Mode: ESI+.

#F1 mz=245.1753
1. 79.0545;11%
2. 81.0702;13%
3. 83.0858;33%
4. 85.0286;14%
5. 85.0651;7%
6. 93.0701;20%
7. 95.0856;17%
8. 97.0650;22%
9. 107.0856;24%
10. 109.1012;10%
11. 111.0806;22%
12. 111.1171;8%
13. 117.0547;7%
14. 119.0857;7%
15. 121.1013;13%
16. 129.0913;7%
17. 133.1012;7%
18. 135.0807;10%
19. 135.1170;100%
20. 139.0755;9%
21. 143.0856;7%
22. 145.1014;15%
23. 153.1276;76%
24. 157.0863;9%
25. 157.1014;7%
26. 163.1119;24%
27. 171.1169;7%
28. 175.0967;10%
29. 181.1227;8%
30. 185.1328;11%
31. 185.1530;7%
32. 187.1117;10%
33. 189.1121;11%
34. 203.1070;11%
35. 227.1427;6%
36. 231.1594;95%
C13H25O4+; most likely C13H24O4 as [M+H]+. No structure assigned. Estimated probability 0.96. Eluted at 10.2 min.
Fragment ions: 79.0545 C6H7+ (C7H18O4 lost); 81.0702 C6H9+ (C7H16O4 lost); 83.0858 C6H11+ (C7H14O4 lost); 85.0286 C4H5O2+ (C9H20O2 lost); 85.0651 C5H9O+ (C8H16O3 lost); 93.0701 C7H9+ (C6H16O4 lost); 95.0856 C7H11+ (C6H14O4 lost); 97.0650 C6H9O+ (C7H16O3 lost); 107.0856 C8H11+ (C5H14O4 lost); 109.1012 C8H13+ (C5H12O4 lost); 111.0806 C7H11O+ (C6H14O3 lost); 111.1171 C8H15+ (C5H10O4 lost); 117.0547 C5H9O3+ (C8H16O lost); 119.0857 C9H11+ (C4H14O4 lost); 129.0913 C7H13O2+ (C6H12O2 lost); 135.1170 C10H15+ (C3H10O4 lost); 143.0856 C11H11+ (C2H14O4 lost); 145.1014 C11H13+ (C2H12O4 lost); 153.1276 C10H17O+ (C3H8O3 lost); 157.0863 C8H13O3+ (C5H12O lost); 157.1014 C12H13+ (CH12O4 lost); 163.1119 C11H15O+ (C2H10O3 lost); 175.0967 C8H15O4+ (C5H10 lost); 181.1227 C11H17O2+ (C2H8O2 lost); 185.1530 C11H21O2+ (C2H4O2 lost); 189.1121 C9H17O4+ (C4H8 lost); 231.1594 C12H23O4+ (CH2 lost)
Possible structures for C13H24O4 [M+H]+ (probability): Dimethyl undecanedioate, COC(=O)CCCCCCCCCC(=O)OC 0.14; 12-methoxy-12-oxododecanoic acid, COC(=O)CCCCCCCCCCC(=O)O 0.04; something else 0.82

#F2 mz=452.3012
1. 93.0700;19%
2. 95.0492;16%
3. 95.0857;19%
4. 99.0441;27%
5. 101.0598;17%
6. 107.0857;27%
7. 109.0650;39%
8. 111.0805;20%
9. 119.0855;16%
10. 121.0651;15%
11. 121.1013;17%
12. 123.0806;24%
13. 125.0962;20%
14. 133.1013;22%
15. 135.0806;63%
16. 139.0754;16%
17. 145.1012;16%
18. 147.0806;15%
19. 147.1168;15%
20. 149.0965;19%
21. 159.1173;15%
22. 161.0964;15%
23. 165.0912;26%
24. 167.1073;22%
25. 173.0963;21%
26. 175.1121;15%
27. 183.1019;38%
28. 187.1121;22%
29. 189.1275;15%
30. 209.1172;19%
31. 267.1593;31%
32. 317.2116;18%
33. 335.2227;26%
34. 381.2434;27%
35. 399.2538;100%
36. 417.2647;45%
Composition C25H42NO6+; not identified further. Estimated probability 0.98. Eluted at 10.2 min.
Fragment ions: 93.0700 C7H9+; 95.0492 C6H7O+; 95.0857 C7H11+; 99.0441 C5H7O2+; 101.0598 C5H9O2+; 107.0857 C8H11+; 109.0650 C7H9O+; 111.0805 C7H11O+; 119.0855 C9H11+; 121.0651 C8H9O+; 125.0962 C8H13O+; 139.0754 C8H11O2+; 145.1012 C11H13+; 147.0806 C10H11O+; 147.1168 C11H15+; 159.1173 C12H15+; 161.0964 C11H13O+; 165.0912 C10H13O2+; 167.1073 C10H15O2+; 173.0963 C12H13O+; 175.1121 C12H15O+; 183.1019 C10H15O3+; 187.1121 C13H15O+; 189.1275 C13H17O+; 209.1172 C12H17O3+; 267.1593 C15H23O4+ (C10H19NO2 lost); 317.2116 C20H29O3+ (C5H13NO3 lost); 335.2227 C20H31O4+ (C5H11NO2 lost); 381.2434 C25H33O3+ (H9NO3 lost); 399.2538 C25H35O4+ (2 H2O + NH3 lost); 417.2647 C25H37O5+ (H2O + NH3 lost)

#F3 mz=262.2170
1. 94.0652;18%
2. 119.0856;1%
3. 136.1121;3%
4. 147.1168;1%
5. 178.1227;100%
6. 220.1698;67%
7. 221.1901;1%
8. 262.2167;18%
Composition C17H28NO+; not identified further. Estimated probability 0.99. Eluted at 10.0 min.
Fragment ions: 94.0652 C6H8N+ (C11H20O lost); 178.1227 C11H16NO+ (C6H12 lost); 220.1698 C14H22NO+ (C3H6 lost); 262.2167 C17H28NO+ (precursor)

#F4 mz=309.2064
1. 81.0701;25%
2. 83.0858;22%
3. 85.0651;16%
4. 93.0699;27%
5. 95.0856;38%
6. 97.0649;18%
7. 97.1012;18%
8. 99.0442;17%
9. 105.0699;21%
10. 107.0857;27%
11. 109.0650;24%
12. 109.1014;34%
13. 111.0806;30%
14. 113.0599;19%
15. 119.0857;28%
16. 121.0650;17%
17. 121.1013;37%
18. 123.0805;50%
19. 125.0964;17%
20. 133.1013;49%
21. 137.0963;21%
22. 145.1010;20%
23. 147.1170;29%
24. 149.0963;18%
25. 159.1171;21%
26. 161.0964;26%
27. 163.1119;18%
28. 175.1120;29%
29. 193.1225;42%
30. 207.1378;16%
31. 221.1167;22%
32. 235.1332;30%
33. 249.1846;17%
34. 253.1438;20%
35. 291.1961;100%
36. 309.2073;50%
Composition C18H29O4+; not identified further. Estimated probability 0.96. Eluted at 10.2 min.
Fragment ions: 81.0701 C6H9+; 83.0858 C6H11+; 85.0651 C5H9O+; 93.0699 C7H9+; 95.0856 C7H11+; 97.0649 C6H9O+; 97.1012 C7H13+; 99.0442 C5H7O2+; 105.0699 C8H9+; 107.0857 C8H11+; 109.0650 C7H9O+; 109.1014 C8H13+; 111.0806 C7H11O+ (C11H18O3 lost); 113.0599 C6H9O2+ (C12H20O2 lost); 119.0857 C9H11+ (C9H18O4 lost); 121.0650 C8H9O+ (C10H20O3 lost); 125.0964 C8H13O+ (C10H16O3 lost); 137.0963 C9H13O+ (C9H16O3 lost); 145.1010 C11H13+ (C7H16O4 lost); 147.1170 C11H15+ (C7H14O4 lost); 159.1171 C12H15+ (C6H14O4 lost); 161.0964 C11H13O+ (C7H16O3 lost); 163.1119 C11H15O+ (C7H14O3 lost); 175.1120 C12H15O+ (C6H14O3 lost); 193.1225 C12H17O2+ (C6H12O2 lost); 207.1378 C13H19O2+ (C5H10O2 lost); 221.1167 C13H17O3+ (C5H12O lost); 235.1332 C14H19O3+ (C4H10O lost); 249.1846 C16H25O2+ (C2H4O2 lost); 253.1438 C14H21O4+ (C4H8 lost); 291.1961 C18H27O3+ (H2O lost); 309.2073 C18H29O4+ (precursor)

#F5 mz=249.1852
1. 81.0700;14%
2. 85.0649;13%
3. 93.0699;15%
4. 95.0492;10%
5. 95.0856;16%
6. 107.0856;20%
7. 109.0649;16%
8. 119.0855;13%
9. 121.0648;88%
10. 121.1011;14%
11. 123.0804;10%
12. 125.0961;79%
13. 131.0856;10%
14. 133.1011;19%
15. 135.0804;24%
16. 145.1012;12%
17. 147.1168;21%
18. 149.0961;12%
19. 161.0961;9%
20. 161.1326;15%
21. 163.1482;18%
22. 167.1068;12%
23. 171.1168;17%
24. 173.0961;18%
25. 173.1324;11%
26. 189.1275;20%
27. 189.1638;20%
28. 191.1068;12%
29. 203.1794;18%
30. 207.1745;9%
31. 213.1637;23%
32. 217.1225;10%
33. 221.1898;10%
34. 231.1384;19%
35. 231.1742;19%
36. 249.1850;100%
Composition C16H25O2+; not identified further. Estimated probability 1.00. Eluted at 10.0 min.
Fragment ions: 81.0700 C6H9+ (C10H16O2 lost); 85.0649 C5H9O+ (C11H16O lost); 93.0699 C7H9+ (C9H16O2 lost); 95.0492 C6H7O+ (C10H18O lost); 95.0856 C7H11+ (C9H14O2 lost); 107.0856 C8H11+ (C8H14O2 lost); 109.0649 C7H9O+ (C9H16O lost); 119.0855 C9H11+ (C7H14O2 lost); 121.0648 C8H9O+ (C8H16O lost); 125.0961 C8H13O+ (C8H12O lost); 131.0856 C10H11+ (C6H14O2 lost); 145.1012 C11H13+ (C5H12O2 lost); 147.1168 C11H15+ (C5H10O2 lost); 161.0961 C11H13O+ (C5H12O lost); 161.1326 C12H17+ (C4H8O2 lost); 163.1482 C12H19+ (C4H6O2 lost); 167.1068 C10H15O2+ (C6H10 lost); 171.1168 C13H15+ (C3H10O2 lost); 173.1324 C13H17+ (C3H8O2 lost); 189.1275 C13H17O+ (C3H8O lost); 189.1638 C14H21+ (C2H4O2 lost); 191.1068 C12H15O2+ (C4H10 lost); 203.1794 C15H23+ (CH2O2 lost); 207.1745 C14H23O+ (C2H2O lost); 213.1637 C16H21+ (2 H2O lost); 221.1898 C15H25O+ (CO lost); 231.1742 C16H23O+ (H2O lost); 249.1850 C16H25O2+ (precursor)

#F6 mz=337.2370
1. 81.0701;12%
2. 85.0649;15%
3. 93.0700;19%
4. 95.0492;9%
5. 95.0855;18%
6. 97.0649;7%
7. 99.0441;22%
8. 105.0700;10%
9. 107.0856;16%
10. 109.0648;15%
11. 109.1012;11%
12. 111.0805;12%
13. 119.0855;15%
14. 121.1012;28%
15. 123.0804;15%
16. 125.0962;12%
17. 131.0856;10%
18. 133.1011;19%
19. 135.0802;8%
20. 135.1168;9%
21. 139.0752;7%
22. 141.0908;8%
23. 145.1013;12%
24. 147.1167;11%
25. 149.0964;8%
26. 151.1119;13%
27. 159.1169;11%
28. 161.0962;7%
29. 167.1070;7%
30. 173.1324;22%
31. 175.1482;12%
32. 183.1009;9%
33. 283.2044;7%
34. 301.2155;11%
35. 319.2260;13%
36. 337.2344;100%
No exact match. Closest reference: FA 18:2;O3 ([M+H-2H2O]+ 293.2111), shifted by +44.0262 (+C2H4O). That gives C20H33O4+. Treat the relationship as a lead only. Eluted at 10.0 min.
Fragment ions: 81.0701 C6H9+; 93.0700 C7H9+; 95.0492 C6H7O+; 95.0855 C7H11+; 97.0649 C6H9O+; 99.0441 C5H7O2+; 105.0700 C8H9+; 107.0856 C8H11+; 109.0648 C7H9O+; 109.1012 C8H13+; 111.0805 C7H11O+; 119.0855 C9H11+; 125.0962 C8H13O+; 131.0856 C10H11+; 135.1168 C10H15+; 139.0752 C8H11O2+ (C12H22O2 lost); 141.0908 C8H13O2+ (C12H20O2 lost); 145.1013 C11H13+ (C9H20O4 lost); 147.1167 C11H15+ (C9H18O4 lost); 151.1119 C10H15O+ (C10H18O3 lost); 159.1169 C12H15+ (C8H18O4 lost); 161.0962 C11H13O+ (C9H20O3 lost); 167.1070 C10H15O2+ (C10H18O2 lost); 173.1324 C13H17+ (C7H16O4 lost); 301.2155 C20H29O2+ (2 H2O lost); 337.2344 C20H33O4+ (precursor)

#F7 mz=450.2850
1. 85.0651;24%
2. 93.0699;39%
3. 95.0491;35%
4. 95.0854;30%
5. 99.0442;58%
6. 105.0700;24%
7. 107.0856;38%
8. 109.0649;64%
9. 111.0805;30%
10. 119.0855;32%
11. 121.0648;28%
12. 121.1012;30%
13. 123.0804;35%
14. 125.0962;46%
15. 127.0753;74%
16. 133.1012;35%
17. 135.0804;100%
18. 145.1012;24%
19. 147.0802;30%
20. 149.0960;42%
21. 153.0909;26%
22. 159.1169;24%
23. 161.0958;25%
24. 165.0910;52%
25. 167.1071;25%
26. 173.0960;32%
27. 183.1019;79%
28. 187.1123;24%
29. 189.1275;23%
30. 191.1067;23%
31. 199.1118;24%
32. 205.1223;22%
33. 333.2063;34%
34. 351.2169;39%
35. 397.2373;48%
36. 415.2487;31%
C25H40NO6+; most likely C25H36O6 as [M+NH4]+. No structure assigned. Estimated probability 0.96. Eluted at 10.1 min.
Fragment ions: 85.0651 C5H9O+; 93.0699 C7H9+; 95.0491 C6H7O+; 95.0854 C7H11+; 99.0442 C5H7O2+; 105.0700 C8H9+; 107.0856 C8H11+; 109.0649 C7H9O+; 111.0805 C7H11O+; 119.0855 C9H11+; 121.0648 C8H9O+; 125.0962 C8H13O+; 127.0753 C7H11O2+; 145.1012 C11H13+; 147.0802 C10H11O+; 153.0909 C9H13O2+; 159.1169 C12H15+; 161.0958 C11H13O+; 165.0910 C10H13O2+; 167.1071 C10H15O2+; 173.0960 C12H13O+; 183.1019 C10H15O3+; 187.1123 C13H15O+; 189.1275 C13H17O+; 191.1067 C12H15O2+; 199.1118 C14H15O+; 205.1223 C13H17O2+; 333.2063 C20H29O4+ (C5H11NO2 lost); 351.2169 C20H31O5+ (C5H9NO lost); 397.2373 C25H33O4+ (2 H2O + NH3 lost); 415.2487 C25H35O5+ (H2O + NH3 lost)

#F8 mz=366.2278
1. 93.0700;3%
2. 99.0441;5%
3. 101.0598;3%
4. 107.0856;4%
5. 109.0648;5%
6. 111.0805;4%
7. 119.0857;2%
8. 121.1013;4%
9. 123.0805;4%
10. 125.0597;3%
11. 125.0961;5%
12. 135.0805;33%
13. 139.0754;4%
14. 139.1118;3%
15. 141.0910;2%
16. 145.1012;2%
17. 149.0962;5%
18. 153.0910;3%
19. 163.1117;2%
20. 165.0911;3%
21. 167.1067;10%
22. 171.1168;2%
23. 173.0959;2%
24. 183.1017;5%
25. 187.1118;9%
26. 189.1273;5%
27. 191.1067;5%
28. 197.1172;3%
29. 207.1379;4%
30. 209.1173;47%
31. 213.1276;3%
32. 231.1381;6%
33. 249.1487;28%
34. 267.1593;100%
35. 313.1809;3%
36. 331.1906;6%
Composition C20H32NO5+; not identified further. Estimated probability 1.00. Eluted at 10.0 min.
Fragment ions: 99.0441 C5H7O2+; 107.0856 C8H11+; 109.0648 C7H9O+; 111.0805 C7H11O+; 125.0961 C8H13O+; 139.0754 C8H11O2+; 167.1067 C10H15O2+ (C10H17NO3 lost); 183.1017 C10H15O3+ (C10H17NO2 lost); 187.1118 C13H15O+ (C7H17NO4 lost); 189.1273 C13H17O+ (C7H15NO4 lost); 191.1067 C12H15O2+ (C8H17NO3 lost); 207.1379 C13H19O2+ (C7H13NO3 lost); 209.1173 C12H17O3+ (C8H15NO2 lost); 231.1381 C15H19O2+ (C5H13NO3 lost); 249.1487 C15H21O3+ (C5H11NO2 lost); 267.1593 C15H23O4+ (C5H9NO lost); 331.1906 C20H27O4+ (H2O + NH3 lost)

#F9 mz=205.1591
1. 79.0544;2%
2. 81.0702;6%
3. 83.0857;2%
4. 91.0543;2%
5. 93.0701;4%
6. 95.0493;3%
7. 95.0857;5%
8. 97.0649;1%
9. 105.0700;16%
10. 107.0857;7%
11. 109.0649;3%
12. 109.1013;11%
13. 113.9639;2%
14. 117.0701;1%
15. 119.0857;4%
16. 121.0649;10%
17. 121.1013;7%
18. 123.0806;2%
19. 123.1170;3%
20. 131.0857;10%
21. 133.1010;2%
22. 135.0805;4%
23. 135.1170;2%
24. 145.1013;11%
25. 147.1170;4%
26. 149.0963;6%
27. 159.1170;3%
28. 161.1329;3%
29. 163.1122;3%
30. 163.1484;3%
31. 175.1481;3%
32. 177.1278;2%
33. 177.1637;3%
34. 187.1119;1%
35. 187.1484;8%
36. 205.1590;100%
Composition C14H21O+; not identified further. Estimated probability 1.00. Eluted at 10.2 min.
Fragment ions: 79.0544 C6H7+ (C8H14O lost); 81.0702 C6H9+ (C8H12O lost); 83.0857 C6H11+ (C8H10O lost); 91.0543 C7H7+ (C7H14O lost); 93.0701 C7H9+ (C7H12O lost); 95.0493 C6H7O+ (C8H14 lost); 95.0857 C7H11+ (C7H10O lost); 97.0649 C6H9O+ (C8H12 lost); 105.0700 C8H9+ (C6H12O lost); 107.0857 C8H11+ (C6H10O lost); 109.0649 C7H9O+ (C7H12 lost); 109.1013 C8H13+ (C6H8O lost); 117.0701 C9H9+ (C5H12O lost); 119.0857 C9H11+ (C5H10O lost); 121.0649 C8H9O+ (C6H12 lost); 123.1170 C9H15+ (C5H6O lost); 131.0857 C10H11+ (C4H10O lost); 135.1170 C10H15+ (C4H6O lost); 145.1013 C11H13+ (C3H8O lost); 147.1170 C11H15+ (C3H6O lost); 159.1170 C12H15+ (C2H6O lost); 161.1329 C12H17+ (C2H4O lost); 163.1122 C11H15O+ (C3H6 lost); 163.1484 C12H19+ (C2H2O lost); 175.1481 C13H19+ (CH2O lost); 177.1278 C12H17O+ (C2H4 lost); 177.1637 C13H21+ (CO lost); 187.1484 C14H19+ (H2O lost); 205.1590 C14H21O+ (precursor)

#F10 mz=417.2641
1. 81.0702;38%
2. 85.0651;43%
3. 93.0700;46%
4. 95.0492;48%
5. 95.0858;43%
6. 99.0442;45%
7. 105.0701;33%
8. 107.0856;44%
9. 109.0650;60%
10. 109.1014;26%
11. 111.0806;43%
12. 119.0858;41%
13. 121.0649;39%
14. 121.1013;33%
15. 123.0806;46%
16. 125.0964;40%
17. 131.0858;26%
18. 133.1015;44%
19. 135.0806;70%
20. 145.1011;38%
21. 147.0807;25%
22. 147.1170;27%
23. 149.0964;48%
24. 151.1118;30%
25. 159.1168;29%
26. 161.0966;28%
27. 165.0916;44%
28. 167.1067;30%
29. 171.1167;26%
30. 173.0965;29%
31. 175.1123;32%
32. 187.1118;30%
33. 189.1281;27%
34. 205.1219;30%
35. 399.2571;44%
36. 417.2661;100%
Composition C25H37O5+; not identified further. Estimated probability 0.99. Eluted at 10.2 min.
Fragment ions: 81.0702 C6H9+; 85.0651 C5H9O+; 93.0700 C7H9+; 95.0492 C6H7O+; 95.0858 C7H11+; 99.0442 C5H7O2+; 105.0701 C8H9+; 107.0856 C8H11+; 109.0650 C7H9O+; 109.1014 C8H13+; 111.0806 C7H11O+; 119.0858 C9H11+; 121.0649 C8H9O+; 125.0964 C8H13O+; 131.0858 C10H11+; 145.1011 C11H13+; 147.0807 C10H11O+; 147.1170 C11H15+; 151.1118 C10H15O+; 159.1168 C12H15+; 161.0966 C11H13O+; 165.0916 C10H13O2+; 167.1067 C10H15O2+; 171.1167 C13H15+; 173.0965 C12H13O+; 175.1123 C12H15O+; 187.1118 C13H15O+; 189.1281 C13H17O+; 205.1219 C13H17O2+; 417.2661 C25H37O5+ (precursor)

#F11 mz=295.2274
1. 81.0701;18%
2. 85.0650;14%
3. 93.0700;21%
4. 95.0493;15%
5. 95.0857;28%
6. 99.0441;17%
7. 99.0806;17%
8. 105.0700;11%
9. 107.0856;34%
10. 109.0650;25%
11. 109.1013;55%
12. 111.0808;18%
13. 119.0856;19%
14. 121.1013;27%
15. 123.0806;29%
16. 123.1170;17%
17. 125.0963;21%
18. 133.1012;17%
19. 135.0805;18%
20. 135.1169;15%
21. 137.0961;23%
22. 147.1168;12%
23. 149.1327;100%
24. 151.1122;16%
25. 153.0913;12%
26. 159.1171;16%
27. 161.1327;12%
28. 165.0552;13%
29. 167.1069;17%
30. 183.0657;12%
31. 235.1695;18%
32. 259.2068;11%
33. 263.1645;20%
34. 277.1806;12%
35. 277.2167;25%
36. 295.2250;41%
Composition C18H31O3+; not identified further. Estimated probability 1.00. Eluted at 10.2 min.
Fragment ions: 81.0701 C6H9+; 85.0650 C5H9O+; 93.0700 C7H9+; 95.0493 C6H7O+; 95.0857 C7H11+; 99.0441 C5H7O2+ (C13H24O lost); 99.0806 C6H11O+ (C12H20O2 lost); 105.0700 C8H9+ (C10H22O3 lost); 107.0856 C8H11+ (C10H20O3 lost); 109.0650 C7H9O+ (C11H22O2 lost); 109.1013 C8H13+ (C10H18O3 lost); 111.0808 C7H11O+ (C11H20O2 lost); 119.0856 C9H11+ (C9H20O3 lost); 123.1170 C9H15+ (C9H16O3 lost); 125.0963 C8H13O+ (C10H18O2 lost); 135.1169 C10H15+ (C8H16O3 lost); 137.0961 C9H13O+ (C9H18O2 lost); 147.1168 C11H15+ (C7H16O3 lost); 149.1327 C11H17+ (C7H14O3 lost); 151.1122 C10H15O+ (C8H16O2 lost); 153.0913 C9H13O2+ (C9H18O lost); 159.1171 C12H15+ (C6H16O3 lost); 161.1327 C12H17+ (C6H14O3 lost); 167.1069 C10H15O2+ (C8H16O lost); 235.1695 C15H23O2+ (C3H8O lost); 259.2068 C18H27O+ (2 H2O lost); 277.2167 C18H29O2+ (H2O lost); 295.2250 C18H31O3+ (precursor)

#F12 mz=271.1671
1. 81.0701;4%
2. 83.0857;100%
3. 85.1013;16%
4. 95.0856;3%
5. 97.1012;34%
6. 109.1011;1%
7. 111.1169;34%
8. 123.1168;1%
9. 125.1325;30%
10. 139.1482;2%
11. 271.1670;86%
Composition C16H24NaO2+; not identified further. Another ion of the same compound would help confirm this. Estimated probability 0.98. Eluted at 9.9 min.
Fragment ions: 83.0857 C6H11+ (C10H13NaO2 lost); 85.1013 C6H13+ (C10H11NaO2 lost); 97.1012 C7H13+ (C9H11NaO2 lost); 111.1169 C8H15+ (C8H9NaO2 lost); 125.1325 C9H17+ (C7H7NaO2 lost); 271.1670 C16H24NaO2+ (precursor)

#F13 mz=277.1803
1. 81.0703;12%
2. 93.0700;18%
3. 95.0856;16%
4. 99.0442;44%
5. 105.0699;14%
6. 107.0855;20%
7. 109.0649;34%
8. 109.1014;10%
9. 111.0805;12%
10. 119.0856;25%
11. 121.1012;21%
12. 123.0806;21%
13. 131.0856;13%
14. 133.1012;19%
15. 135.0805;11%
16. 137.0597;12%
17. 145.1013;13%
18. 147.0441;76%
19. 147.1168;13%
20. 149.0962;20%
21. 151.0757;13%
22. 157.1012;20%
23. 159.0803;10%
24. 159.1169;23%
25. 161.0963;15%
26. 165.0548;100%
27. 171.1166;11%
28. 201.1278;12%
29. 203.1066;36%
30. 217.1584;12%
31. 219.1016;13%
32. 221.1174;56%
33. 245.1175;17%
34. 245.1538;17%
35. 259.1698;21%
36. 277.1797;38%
Composition C17H25O3+; not identified further. Estimated probability 0.99. Eluted at 10.0 min.
Fragment ions: 81.0703 C6H9+ (C11H16O3 lost); 93.0700 C7H9+ (C10H16O3 lost); 95.0856 C7H11+ (C10H14O3 lost); 99.0442 C5H7O2+ (C12H18O lost); 105.0699 C8H9+ (C9H16O3 lost); 107.0855 C8H11+ (C9H14O3 lost); 109.0649 C7H9O+ (C10H16O2 lost); 109.1014 C8H13+ (C9H12O3 lost); 111.0805 C7H11O+ (C10H14O2 lost); 119.0856 C9H11+ (C8H14O3 lost); 131.0856 C10H11+ (C7H14O3 lost); 137.0597 C8H9O2+ (C9H16O lost); 145.1013 C11H13+ (C6H12O3 lost); 147.0441 C9H7O2+ (C8H18O lost); 147.1168 C11H15+ (C6H10O3 lost); 151.0757 C9H11O2+ (C8H14O lost); 157.1012 C12H13+ (C5H12O3 lost); 159.0803 C11H11O+ (C6H14O2 lost); 159.1169 C12H15+ (C5H10O3 lost); 161.0963 C11H13O+ (C6H12O2 lost); 165.0548 C9H9O3+ (C8H16 lost); 171.1166 C13H15+ (C4H10O3 lost); 201.1278 C14H17O+ (C3H8O2 lost); 203.1066 C13H15O2+ (C4H10O lost); 217.1584 C15H21O+ (C2H4O2 lost); 219.1016 C13H15O3+ (C4H10 lost); 221.1174 C13H17O3+ (C4H8 lost); 245.1538 C16H21O2+ (CH4O lost); 259.1698 C17H23O2+ (H2O lost); 277.1797 C17H25O3+ (precursor)

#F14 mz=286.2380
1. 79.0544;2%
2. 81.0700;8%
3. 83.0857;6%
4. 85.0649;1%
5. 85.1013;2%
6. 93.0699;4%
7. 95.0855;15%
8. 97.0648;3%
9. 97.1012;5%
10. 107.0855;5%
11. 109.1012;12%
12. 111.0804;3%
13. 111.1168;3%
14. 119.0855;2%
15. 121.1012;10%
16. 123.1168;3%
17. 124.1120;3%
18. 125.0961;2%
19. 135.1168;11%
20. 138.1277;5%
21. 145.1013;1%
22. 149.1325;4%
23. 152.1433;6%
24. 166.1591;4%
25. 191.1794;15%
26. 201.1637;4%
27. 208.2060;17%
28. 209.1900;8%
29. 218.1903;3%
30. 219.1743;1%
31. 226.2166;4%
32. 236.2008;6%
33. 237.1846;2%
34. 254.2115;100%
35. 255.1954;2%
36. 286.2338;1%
C16H32NO3+; most likely C16H31NO3 as [M+H]+. No structure assigned. Estimated probability 0.99. Eluted at 10.0 min.
Fragment ions: 81.0700 C6H9+; 83.0857 C6H11+; 93.0699 C7H9+ (C9H23NO3 lost); 95.0855 C7H11+ (C9H21NO3 lost); 97.1012 C7H13+ (C9H19NO3 lost); 107.0855 C8H11+ (C8H21NO3 lost); 109.1012 C8H13+ (C8H19NO3 lost); 135.1168 C10H15+ (C6H17NO3 lost); 138.1277 C9H16N+ (C7H16O3 lost); 152.1433 C10H18N+ (C6H14O3 lost); 191.1794 C14H23+ (C2H9NO3 lost); 208.2060 C14H26N+ (C2H6O3 lost); 209.1900 C14H25O+ (C2H7NO2 lost); 226.2166 C14H28NO+ (C2H4O2 lost); 236.2008 C15H26NO+ (CH6O2 lost); 254.2115 C15H28NO2+ (CH4O lost)

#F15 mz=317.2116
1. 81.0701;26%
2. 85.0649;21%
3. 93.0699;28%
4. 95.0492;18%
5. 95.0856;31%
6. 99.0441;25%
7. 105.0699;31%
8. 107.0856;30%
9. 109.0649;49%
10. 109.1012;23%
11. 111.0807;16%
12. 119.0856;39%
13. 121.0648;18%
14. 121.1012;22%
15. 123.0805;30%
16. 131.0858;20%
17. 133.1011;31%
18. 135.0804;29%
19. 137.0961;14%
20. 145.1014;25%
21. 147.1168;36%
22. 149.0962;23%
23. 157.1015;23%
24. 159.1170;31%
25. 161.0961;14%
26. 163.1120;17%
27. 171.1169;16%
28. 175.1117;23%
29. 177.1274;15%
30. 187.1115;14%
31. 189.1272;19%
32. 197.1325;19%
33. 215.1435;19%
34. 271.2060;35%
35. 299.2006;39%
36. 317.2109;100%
Composition C20H29O3+; not identified further. Estimated probability 1.00. Eluted at 10.1 min.
Fragment ions: 81.0701 C6H9+; 85.0649 C5H9O+; 93.0699 C7H9+; 95.0492 C6H7O+; 95.0856 C7H11+; 99.0441 C5H7O2+; 105.0699 C8H9+; 107.0856 C8H11+; 109.0649 C7H9O+; 109.1012 C8H13+; 111.0807 C7H11O+; 119.0856 C9H11+ (C11H18O3 lost); 121.0648 C8H9O+ (C12H20O2 lost); 131.0858 C10H11+ (C10H18O3 lost); 137.0961 C9H13O+ (C11H16O2 lost); 145.1014 C11H13+ (C9H16O3 lost); 147.1168 C11H15+ (C9H14O3 lost); 157.1015 C12H13+ (C8H16O3 lost); 159.1170 C12H15+ (C8H14O3 lost); 161.0961 C11H13O+ (C9H16O2 lost); 163.1120 C11H15O+ (C9H14O2 lost); 171.1169 C13H15+ (C7H14O3 lost); 175.1117 C12H15O+ (C8H14O2 lost); 177.1274 C12H17O+ (C8H12O2 lost); 187.1115 C13H15O+ (C7H14O2 lost); 189.1272 C13H17O+ (C7H12O2 lost); 197.1325 C15H17+ (C5H12O3 lost); 215.1435 C15H19O+ (C5H10O2 lost); 271.2060 C19H27O+ (CH2O2 lost); 299.2006 C20H27O2+ (H2O lost); 317.2109 C20H29O3+ (precursor)

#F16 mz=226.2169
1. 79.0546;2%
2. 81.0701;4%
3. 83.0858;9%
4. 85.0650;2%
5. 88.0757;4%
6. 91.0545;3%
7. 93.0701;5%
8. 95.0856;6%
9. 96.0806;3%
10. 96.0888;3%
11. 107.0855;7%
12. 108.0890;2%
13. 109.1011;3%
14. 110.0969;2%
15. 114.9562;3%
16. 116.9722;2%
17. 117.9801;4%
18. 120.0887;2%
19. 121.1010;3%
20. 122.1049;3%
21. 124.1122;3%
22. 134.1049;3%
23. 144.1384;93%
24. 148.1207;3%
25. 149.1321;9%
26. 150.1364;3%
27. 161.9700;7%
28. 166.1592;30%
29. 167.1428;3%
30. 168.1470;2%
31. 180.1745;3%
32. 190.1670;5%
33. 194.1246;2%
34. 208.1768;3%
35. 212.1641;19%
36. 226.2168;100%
C14H28NO+; most likely C14H27NO as [M+H]+. No structure assigned. Estimated probability 0.98. Eluted at 10.1 min.
Fragment ions: 81.0701 C6H9+ (C8H19NO lost); 83.0858 C6H11+ (C8H17NO lost); 88.0757 C4H10NO+ (C10H18 lost); 93.0701 C7H9+ (C7H19NO lost); 95.0856 C7H11+ (C7H17NO lost); 107.0855 C8H11+ (C6H17NO lost); 144.1384 C8H18NO+ (C6H10 lost); 149.1321 C11H17+ (C3H11NO lost); 166.1592 C11H20N+ (C3H8O lost); 226.2168 C14H28NO+ (precursor)
Possible structures for C14H27NO [M+H]+ (probability): N-cyclohexyloctanamide, CCCCCCCC(=O)NC1CCCCC1 0.20; something else 0.80

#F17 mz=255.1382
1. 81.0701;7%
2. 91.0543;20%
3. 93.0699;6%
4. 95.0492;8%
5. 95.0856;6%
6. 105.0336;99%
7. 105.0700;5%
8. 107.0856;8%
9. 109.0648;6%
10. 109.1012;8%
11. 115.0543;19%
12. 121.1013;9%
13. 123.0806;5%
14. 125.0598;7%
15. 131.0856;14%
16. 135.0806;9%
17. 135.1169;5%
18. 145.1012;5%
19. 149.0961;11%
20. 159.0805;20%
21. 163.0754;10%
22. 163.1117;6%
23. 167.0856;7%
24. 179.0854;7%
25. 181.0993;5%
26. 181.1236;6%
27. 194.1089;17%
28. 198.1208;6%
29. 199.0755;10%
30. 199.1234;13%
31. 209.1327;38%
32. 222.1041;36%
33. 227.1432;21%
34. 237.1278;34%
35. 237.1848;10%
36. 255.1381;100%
Composition C17H19O2+; not identified further. Estimated probability 1.00. Eluted at 10.0 min.
Fragment ions: 81.0701 C6H9+ (C11H10O2 lost); 91.0543 C7H7+ (C10H12O2 lost); 93.0699 C7H9+ (C10H10O2 lost); 95.0492 C6H7O+ (C11H12O lost); 95.0856 C7H11+ (C10H8O2 lost); 105.0336 C7H5O+ (C10H14O lost); 105.0700 C8H9+ (C9H10O2 lost); 107.0856 C8H11+ (C9H8O2 lost); 109.0648 C7H9O+ (C10H10O lost); 109.1012 C8H13+ (C9H6O2 lost); 115.0543 C9H7+ (C8H12O2 lost); 125.0598 C7H9O2+ (C10H10 lost); 131.0856 C10H11+ (C7H8O2 lost); 135.1169 C10H15+ (C7H4O2 lost); 145.1012 C11H13+ (C6H6O2 lost); 159.0805 C11H11O+ (C6H8O lost); 163.0754 C10H11O2+ (C7H8 lost); 163.1117 C11H15O+ (C6H4O lost); 167.0856 C13H11+ (C4H8O2 lost); 179.0854 C14H11+ (C3H8O2 lost); 194.1089 C15H14+•; 199.0755 C13H11O2+ (C4H8 lost); 209.1327 C16H17+ (CH2O2 lost); 222.1041 C16H14O+•; 227.1432 C16H19O+ (CO lost); 237.1278 C17H17O+ (H2O lost); 255.1381 C17H19O2+ (precursor)

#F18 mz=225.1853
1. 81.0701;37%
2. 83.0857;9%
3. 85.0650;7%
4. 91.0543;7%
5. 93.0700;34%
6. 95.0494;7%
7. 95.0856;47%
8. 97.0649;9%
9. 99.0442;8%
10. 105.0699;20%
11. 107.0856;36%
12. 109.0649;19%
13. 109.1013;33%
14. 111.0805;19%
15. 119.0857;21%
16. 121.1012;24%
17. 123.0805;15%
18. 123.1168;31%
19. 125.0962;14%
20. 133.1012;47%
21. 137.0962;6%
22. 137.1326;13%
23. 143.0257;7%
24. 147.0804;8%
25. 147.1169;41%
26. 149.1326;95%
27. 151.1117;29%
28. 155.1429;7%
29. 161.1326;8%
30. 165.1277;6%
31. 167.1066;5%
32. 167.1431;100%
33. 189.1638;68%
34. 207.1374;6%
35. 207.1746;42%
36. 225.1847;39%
Composition C14H25O2+; not identified further. Estimated probability 1.00. Eluted at 10.1 min.
Fragment ions: 81.0701 C6H9+ (C8H16O2 lost); 83.0857 C6H11+ (C8H14O2 lost); 85.0650 C5H9O+ (C9H16O lost); 91.0543 C7H7+ (C7H18O2 lost); 93.0700 C7H9+ (C7H16O2 lost); 95.0494 C6H7O+ (C8H18O lost); 95.0856 C7H11+ (C7H14O2 lost); 97.0649 C6H9O+ (C8H16O lost); 99.0442 C5H7O2+ (C9H18 lost); 105.0699 C8H9+ (C6H16O2 lost); 107.0856 C8H11+ (C6H14O2 lost); 109.0649 C7H9O+ (C7H16O lost); 109.1013 C8H13+ (C6H12O2 lost); 111.0805 C7H11O+ (C7H14O lost); 119.0857 C9H11+ (C5H14O2 lost); 123.1168 C9H15+ (C5H10O2 lost); 125.0962 C8H13O+ (C6H12O lost); 137.0962 C9H13O+ (C5H12O lost); 137.1326 C10H17+ (C4H8O2 lost); 147.1169 C11H15+ (C3H10O2 lost); 149.1326 C11H17+ (C3H8O2 lost); 151.1117 C10H15O+ (C4H10O lost); 155.1429 C10H19O+ (C4H6O lost); 161.1326 C12H17+ (C2H8O2 lost); 165.1277 C11H17O+ (C3H8O lost); 167.1066 C10H15O2+ (C4H10 lost); 167.1431 C11H19O+ (C3H6O lost); 189.1638 C14H21+ (2 H2O lost); 207.1746 C14H23O+ (H2O lost); 225.1847 C14H25O2+ (precursor)

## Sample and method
Source given for the study: environmental samples
Instrument: Q Exactive
Preparation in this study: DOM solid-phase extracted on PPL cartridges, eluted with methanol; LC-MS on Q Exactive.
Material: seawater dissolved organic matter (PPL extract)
Extract: PPL solid-phase extraction, methanol
Setting: water depth 25 m
Title: DOM - Patagonia Fjord
Tags: DOM, non-targted metabolomics, Sea water, Patagonia
